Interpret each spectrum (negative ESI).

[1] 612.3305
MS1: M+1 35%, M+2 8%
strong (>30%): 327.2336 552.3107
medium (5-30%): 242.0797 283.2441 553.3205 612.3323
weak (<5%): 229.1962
Fragments: 552.3107 C29H47NO7P-, 327.2336 C22H31O2-. [M+HCOO]- of LPC 22:6, C30H50NO7P (rule-based lipid annotation). Double-bond position and branching are not determined. RT 4.0 min. Energy setting: 28.

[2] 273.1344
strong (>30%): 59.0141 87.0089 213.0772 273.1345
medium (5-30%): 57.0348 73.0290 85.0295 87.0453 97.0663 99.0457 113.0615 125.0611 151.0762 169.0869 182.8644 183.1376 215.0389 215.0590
Main product ions: 213.0772 C10H13O5-, 59.0141 C2H3O2-. The ion is C13H21O6-. Estimated probability 1.00. RT 4.0 min. Energy setting: 28.

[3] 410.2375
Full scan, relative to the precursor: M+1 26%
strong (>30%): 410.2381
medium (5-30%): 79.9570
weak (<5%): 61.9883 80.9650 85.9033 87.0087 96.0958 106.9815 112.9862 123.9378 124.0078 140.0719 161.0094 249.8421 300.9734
The ion is C22H36NO4S-. Estimated probability 0.92. RT 4.1 min. Energy setting: 28.

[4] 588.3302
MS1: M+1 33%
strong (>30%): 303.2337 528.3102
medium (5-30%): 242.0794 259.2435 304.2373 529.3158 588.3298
Assigned ions: 528.3102 C27H47NO7P-, 303.2337 C20H31O2-, 259.2435 C19H31-, 242.0794 C7H17NO6P-. [M+HCOO]- of LPC 20:4, C28H50NO7P (rule-based lipid annotation). Double-bond position and branching are not determined. RT 4.1 min. Energy setting: 28.

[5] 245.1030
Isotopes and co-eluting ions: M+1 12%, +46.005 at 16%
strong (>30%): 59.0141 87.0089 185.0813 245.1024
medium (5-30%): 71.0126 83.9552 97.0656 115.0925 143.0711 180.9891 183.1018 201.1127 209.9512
The ion is C11H17O6-. Estimated probability 1.00. RT 4.1 min. Energy setting: 28.

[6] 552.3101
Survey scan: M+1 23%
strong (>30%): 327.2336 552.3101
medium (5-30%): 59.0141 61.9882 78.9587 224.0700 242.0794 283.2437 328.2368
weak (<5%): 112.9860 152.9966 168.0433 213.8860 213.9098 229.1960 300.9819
C29H47NO7P-; most likely C29H48NO7P as [M-H]-. No structure assigned. Class: Glycerophospholipids. Estimated probability 0.95. RT 4.1 min. Energy setting: 28.
Ranked candidates for C29H48NO7P [M-H]-: CCC=CCC=CCC=CCC=CCC=CCC=CCCC(=O)OCC(O)COP(=O)(O)OCCN(C)C (in silico), p=0.13 | none of these, p=0.87

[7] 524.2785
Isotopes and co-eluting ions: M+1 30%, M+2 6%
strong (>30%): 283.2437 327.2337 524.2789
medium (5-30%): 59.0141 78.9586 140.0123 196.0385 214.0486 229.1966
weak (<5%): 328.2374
lysophosphatidylethanolamine; LPE 22:6; C27H44NO7P; [M-H]-. The chain is known only by its carbons and double bonds. RT 4.1 min. Energy setting: 28.

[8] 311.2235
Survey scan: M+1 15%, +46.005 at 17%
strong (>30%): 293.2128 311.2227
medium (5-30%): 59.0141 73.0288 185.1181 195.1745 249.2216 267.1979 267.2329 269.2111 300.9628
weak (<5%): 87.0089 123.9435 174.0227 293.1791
Fragments: 293.2128 C18H29O3-, 267.2329 C17H31O2-, 185.1181 C10H17O3-. The ion is C18H31O4-. Class: Fatty Acyls. Estimated probability 0.99. RT 4.1 min. Energy setting: 28.

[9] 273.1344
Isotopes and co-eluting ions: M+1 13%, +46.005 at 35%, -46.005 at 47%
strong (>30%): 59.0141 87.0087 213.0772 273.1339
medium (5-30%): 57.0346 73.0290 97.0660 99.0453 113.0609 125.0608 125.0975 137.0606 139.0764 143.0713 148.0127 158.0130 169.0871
The ion is C13H21O6-. Estimated probability 1.00. RT 4.2 min. Energy setting: 28.

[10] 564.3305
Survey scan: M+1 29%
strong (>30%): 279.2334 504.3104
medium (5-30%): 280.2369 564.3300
Fragments: 504.3104 C25H47NO7P-, 279.2334 C18H31O2-. Fragments are those of a lysophosphatidylcholine. Mass fits LPC 18:2, C26H50NO7P, as [M+HCOO]-. Double-bond position and branching are not determined. RT 4.2 min. Energy setting: 28.

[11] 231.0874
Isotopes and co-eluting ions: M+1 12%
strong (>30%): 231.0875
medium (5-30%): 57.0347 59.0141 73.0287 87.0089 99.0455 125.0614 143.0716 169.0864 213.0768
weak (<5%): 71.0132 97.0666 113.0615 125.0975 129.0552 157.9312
The ion is C10H15O6-. Estimated probability 1.00. RT 4.2 min. Energy setting: 28.

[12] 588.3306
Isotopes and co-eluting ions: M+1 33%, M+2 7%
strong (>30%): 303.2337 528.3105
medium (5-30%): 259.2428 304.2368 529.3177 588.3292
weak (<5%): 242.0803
Lipid: LPC 20:4 (C28H50NO7P, [M+HCOO]-). RT 4.2 min. Energy setting: 28.

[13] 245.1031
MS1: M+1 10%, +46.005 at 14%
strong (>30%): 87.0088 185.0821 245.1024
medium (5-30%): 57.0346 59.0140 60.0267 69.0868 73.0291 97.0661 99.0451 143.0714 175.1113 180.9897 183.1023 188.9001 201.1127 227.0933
The ion is C11H17O6-. Estimated probability 1.00. RT 4.2 min. Energy setting: 28.

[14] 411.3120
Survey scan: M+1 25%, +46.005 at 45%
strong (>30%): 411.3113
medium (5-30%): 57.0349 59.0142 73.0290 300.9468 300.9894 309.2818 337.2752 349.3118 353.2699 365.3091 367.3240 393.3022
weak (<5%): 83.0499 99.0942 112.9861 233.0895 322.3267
Fragment formulas: 393.3022 C24H41O4-, 353.2699 C21H37O4-, 337.2752 C21H37O3-. The ion is C24H43O5-. Estimated probability 1.00. RT 4.3 min. Energy setting: 28.

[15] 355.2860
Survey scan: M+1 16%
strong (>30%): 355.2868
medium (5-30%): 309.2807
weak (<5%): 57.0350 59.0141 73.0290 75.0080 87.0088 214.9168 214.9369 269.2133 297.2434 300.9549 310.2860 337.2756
Peaks explained: 337.2756 C21H37O3-, 309.2807 C20H37O2-, 297.2434 C18H33O3-, 269.2133 C16H29O3-, 73.0290 C3H5O2-, 59.0141 C2H3O2-. The ion is C21H39O4-. Estimated probability 1.00. RT 4.3 min. Energy setting: 28.

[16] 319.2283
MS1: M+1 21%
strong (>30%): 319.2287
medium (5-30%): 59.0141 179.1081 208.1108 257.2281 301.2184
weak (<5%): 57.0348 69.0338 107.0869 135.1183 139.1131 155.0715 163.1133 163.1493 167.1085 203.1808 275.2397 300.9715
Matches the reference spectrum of FA 20:4;O: C20H32O3, ion [M-H]-. The places of the oxygens and of any double bond are not determined. (fatty acid). RT 4.3 min. Energy setting: 28.

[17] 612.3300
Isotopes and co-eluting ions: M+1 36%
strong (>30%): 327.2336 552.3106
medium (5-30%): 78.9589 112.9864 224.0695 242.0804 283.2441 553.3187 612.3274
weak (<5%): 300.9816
lysophosphatidylcholine; LPC 22:6; C30H50NO7P; [M+HCOO]-. RT 4.3 min. Energy setting: 28.

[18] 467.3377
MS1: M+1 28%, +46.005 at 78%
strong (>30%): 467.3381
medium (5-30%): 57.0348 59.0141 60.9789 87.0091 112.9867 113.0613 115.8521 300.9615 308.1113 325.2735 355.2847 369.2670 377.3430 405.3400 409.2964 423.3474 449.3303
The ion is C27H47O6-. Estimated probability 0.92. RT 4.3 min. Energy setting: 28.

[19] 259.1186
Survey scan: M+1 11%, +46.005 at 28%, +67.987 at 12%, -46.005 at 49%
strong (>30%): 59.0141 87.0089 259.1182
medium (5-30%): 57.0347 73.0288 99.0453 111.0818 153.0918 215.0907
Fragment formulas: 99.0453 C5H7O2-, 87.0089 C3H3O3-, 59.0141 C2H3O2-, 57.0347 C3H5O-. The ion is C12H19O6-. Estimated probability 1.00. RT 4.3 min. Energy setting: 28.

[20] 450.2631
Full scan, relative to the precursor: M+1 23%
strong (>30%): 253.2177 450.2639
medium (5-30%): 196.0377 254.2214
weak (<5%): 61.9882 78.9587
Fragments: 253.2177 C16H29O2-, 196.0377 C5H11NO5P-, 78.9587 O3P-. Lipid: LPE 16:1 (C21H42NO7P, [M-H]-). The chain is known only by its carbons and double bonds. RT 4.3 min. Energy setting: 28.

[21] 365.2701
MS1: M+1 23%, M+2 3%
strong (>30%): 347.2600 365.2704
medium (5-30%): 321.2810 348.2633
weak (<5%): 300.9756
The ion is C22H37O4-. Class: Fatty Acyls. Estimated probability 1.00. RT 4.3 min. Energy setting: 28.

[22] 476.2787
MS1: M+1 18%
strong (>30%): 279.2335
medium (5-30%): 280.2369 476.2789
Level 3: LPE 18:2 | C23H44NO7P | [M-H]-. The chain is known only by its carbons and double bonds. RT 4.3 min. Energy setting: 28.

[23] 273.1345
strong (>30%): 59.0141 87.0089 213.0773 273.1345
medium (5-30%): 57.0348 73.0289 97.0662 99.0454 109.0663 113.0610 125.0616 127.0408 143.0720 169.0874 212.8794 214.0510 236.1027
The ion is C13H21O6-. Estimated probability 1.00. RT 4.3 min. Energy setting: 28.

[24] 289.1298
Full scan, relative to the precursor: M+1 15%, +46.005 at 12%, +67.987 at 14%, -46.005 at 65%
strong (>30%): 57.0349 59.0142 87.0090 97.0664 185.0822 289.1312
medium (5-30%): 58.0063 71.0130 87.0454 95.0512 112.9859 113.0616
Fragment formulas: 185.0822 C9H13O4-, 113.0616 C6H9O2-, 97.0664 C6H9O-, 87.0090 C3H3O3-, 59.0142 C2H3O2-, 57.0349 C3H5O-. Tentative composition C13H21O7-. Estimated probability 0.72. RT 4.4 min. Energy setting: 28.

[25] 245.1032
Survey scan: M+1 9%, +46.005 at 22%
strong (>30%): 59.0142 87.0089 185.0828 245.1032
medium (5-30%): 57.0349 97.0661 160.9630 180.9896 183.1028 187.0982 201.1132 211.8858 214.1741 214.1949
Peaks explained: 185.0828 C9H13O4-, 87.0089 C3H3O3-, 59.0142 C2H3O2-. The ion is C11H17O6-. Estimated probability 1.00. RT 4.4 min. Energy setting: 28.

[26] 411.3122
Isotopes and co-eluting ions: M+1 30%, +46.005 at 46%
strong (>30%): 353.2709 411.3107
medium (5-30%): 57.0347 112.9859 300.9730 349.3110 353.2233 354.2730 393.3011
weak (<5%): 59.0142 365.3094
The ion is C24H43O5-. Estimated probability 1.00. RT 4.4 min. Energy setting: 28.

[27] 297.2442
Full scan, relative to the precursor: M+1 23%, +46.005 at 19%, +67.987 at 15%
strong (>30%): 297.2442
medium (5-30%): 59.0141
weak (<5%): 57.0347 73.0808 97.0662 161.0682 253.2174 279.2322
Main product ions: 279.2322 C18H31O2-, 253.2174 C16H29O2-, 97.0662 C6H9O-, 59.0141 C2H3O2-. The ion is C18H33O3-. Estimated probability 0.97. RT 4.4 min. Energy setting: 28.

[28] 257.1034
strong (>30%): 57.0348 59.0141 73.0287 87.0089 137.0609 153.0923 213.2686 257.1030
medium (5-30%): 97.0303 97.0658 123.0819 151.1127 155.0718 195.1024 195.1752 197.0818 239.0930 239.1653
The ion is C12H17O6-. Estimated probability 0.99. RT 4.4 min. Energy setting: 28.

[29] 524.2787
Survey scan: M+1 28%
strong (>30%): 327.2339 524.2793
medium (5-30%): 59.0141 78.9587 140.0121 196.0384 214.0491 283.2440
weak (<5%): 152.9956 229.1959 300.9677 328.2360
Assigned ions: 327.2339 C22H31O2-, 283.2440 C21H31-, 196.0384 C5H11NO5P-, 78.9587 O3P-. Level 3: LPE 22:6 | C27H44NO7P | [M-H]-. Double-bond position and branching are not determined. RT 4.4 min. Energy setting: 28.

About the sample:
Source: Mus musculus
Instrument: Thermo Q Exactive HF hybrid Orbitrap
Material: liver
Medium: standard chow diet
Title: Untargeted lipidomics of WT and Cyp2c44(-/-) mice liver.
